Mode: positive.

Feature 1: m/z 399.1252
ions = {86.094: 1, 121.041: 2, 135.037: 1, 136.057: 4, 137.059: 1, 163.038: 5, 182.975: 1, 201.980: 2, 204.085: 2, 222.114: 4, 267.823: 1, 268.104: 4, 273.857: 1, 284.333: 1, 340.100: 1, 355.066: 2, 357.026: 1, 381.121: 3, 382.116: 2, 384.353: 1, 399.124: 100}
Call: No confident match or formula. Eluted at 17.9 min.

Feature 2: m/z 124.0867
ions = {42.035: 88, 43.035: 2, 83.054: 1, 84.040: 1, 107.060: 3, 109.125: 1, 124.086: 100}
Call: Composition C6H10N3+; not identified further. Confidence 0.99. Eluted at 39.5 min.
Assigned peaks: 124.086 C6H10N3+ precursor; 42.035 C2H4N+

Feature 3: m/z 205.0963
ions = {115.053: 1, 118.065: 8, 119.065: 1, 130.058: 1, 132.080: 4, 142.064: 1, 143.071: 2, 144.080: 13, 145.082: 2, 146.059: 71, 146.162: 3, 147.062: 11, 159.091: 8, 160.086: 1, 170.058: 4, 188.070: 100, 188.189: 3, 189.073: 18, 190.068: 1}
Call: Tryptophan, C11H12N2O2, [M+H]+, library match (level 2). SMILES C(=O)(O)C(N)Cc1c[nH]c2ccccc12 Alternative with the same formula: O=C(O)CNCc1c[nH]c2ccccc12. Class: Indoles and derivatives. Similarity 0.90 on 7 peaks. Eluted at 19.7 min.
Assigned peaks: 188.070 C11H10NO2+; 159.091 C10H11N2+; 146.059 C9H8NO+; 144.080 C10H10N+; 142.064 C10H8N+; 132.080 C9H10N+; 118.065 C8H8N+

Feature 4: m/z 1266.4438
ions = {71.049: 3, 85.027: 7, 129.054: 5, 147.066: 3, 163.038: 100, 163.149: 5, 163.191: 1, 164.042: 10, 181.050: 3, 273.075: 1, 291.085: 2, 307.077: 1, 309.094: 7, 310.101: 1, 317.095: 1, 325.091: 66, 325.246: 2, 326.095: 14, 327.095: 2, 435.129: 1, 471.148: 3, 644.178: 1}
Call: Composition C58H76NO30+; not identified further. This ion alone may not settle the call. Confidence 0.90. Eluted at 22.3 min.
Assigned peaks: 325.091 C15H17O8+; 309.094 C15H17O7+; 163.038 C9H7O3+; 129.054 C6H9O3+; 85.027 C4H5O2+

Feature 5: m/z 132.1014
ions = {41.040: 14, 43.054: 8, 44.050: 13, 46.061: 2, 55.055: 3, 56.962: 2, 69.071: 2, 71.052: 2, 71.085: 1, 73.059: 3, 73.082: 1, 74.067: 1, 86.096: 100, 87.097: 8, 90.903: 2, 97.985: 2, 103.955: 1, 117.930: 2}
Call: Formula C6H13NO2, ion [M+H]+. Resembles Leucine (NC(CC(C)C)C(=O)O) but not peak for peak; possibly an isomer. The spectrum does not separate it from Norleucine (CCCCC(N)C(=O)O). (Carboxylic acids and derivatives). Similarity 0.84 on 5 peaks. Eluted at 7.3 min.
Assigned peaks: 86.096 C5H12N+; 69.071 C5H9+; 44.050 C2H6N+; 43.054 C3H7+

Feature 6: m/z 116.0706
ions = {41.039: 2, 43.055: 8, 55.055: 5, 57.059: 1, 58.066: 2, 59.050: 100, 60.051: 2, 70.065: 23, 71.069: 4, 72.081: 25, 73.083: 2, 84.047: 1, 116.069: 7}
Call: Ion C5H10NO2+, likely [M+H]+ of C5H9NO2; structure open. Confidence 0.94. Eluted at 4.0 min.
Assigned peaks: 116.069 C5H10NO2+ precursor; 72.081 C4H10N+; 70.065 C4H8N+; 59.050 C3H7O+; 55.055 C4H7+; 43.055 C3H7+

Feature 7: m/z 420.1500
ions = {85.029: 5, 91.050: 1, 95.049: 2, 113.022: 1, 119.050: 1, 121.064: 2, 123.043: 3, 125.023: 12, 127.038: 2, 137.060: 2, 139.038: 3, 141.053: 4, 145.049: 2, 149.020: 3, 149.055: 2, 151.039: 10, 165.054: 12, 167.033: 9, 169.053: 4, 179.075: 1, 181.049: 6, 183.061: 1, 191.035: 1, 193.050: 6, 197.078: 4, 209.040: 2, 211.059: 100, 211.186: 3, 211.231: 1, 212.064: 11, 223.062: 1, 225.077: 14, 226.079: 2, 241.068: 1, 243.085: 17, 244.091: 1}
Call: Ion C17H26NO11+, likely [M+NH4]+ of C17H22O11; structure open. Confidence 0.97. Eluted at 20.6 min.
Assigned peaks: 243.085 C11H15O6+; 225.077 C14H11NO2+•; 211.059 C10H11O5+; 193.050 C10H9O4+; 181.049 C9H9O4+; 167.033 C8H7O4+; 165.054 C9H9O3+; 151.039 C8H7O3+; 141.053 C7H9O3+; 125.023 C6H5O3+; 85.029 C4H5O2+
Possible structures for C17H22O11 [M+NH4]+ (probability): 0.15 COC(=O)C1=COC(OC2OC(CO)C(O)C(=O)C2O)C2C(C)OC(=O)CC12 (in silico); 0.85 none of these

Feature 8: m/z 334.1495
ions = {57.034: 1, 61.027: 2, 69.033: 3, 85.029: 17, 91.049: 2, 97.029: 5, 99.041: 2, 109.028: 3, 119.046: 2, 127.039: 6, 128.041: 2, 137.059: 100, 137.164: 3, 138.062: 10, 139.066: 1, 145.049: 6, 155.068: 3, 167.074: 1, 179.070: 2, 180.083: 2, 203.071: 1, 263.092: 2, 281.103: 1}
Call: [M+NH4]+ of 2-Hydroxy-4-(2-hydroxyethyl)phenyl-beta-D-glucopyranoside (C14H20O8); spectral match. OCCc1ccc(OC2OC(CO)C(O)C(O)C2O)c(O)c1 A positional isomer or stereoisomer could give the same spectrum. (Organooxygen compounds). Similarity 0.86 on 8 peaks. Eluted at 19.1 min.
Assigned peaks: 179.070 C10H11O3+; 145.049 C6H9O4+; 137.059 C8H9O2+; 127.039 C6H7O3+; 85.029 C4H5O2+

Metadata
Organism or sample type: Fraxinus excelsior
Mass spectrometer: 6520 Q-TOF LC/MS (Agilent)
Study design: Untargeted leaf metabolomics of ash (Fraxinus excelsior) trees with low or high susceptibility to ash dieback caused by Hymenoscyphus fraxineus. Five tolerant and five susceptible genotypes were each sampled in triplicate to find discriminating features such as iridoid glycosides.
Sample metadata: health: low susceptibility to ash dieback (tolerant); extract: 80% methanol; material: leaf; genotype: tree genotype A
Project: MetaboLights MTBLS372 - GNPS Metabolomic profiling of Fraxinus excelsior genotypes tolerant or susceptible to ash dieback disease reveals changes in iridoid glycosides
Repository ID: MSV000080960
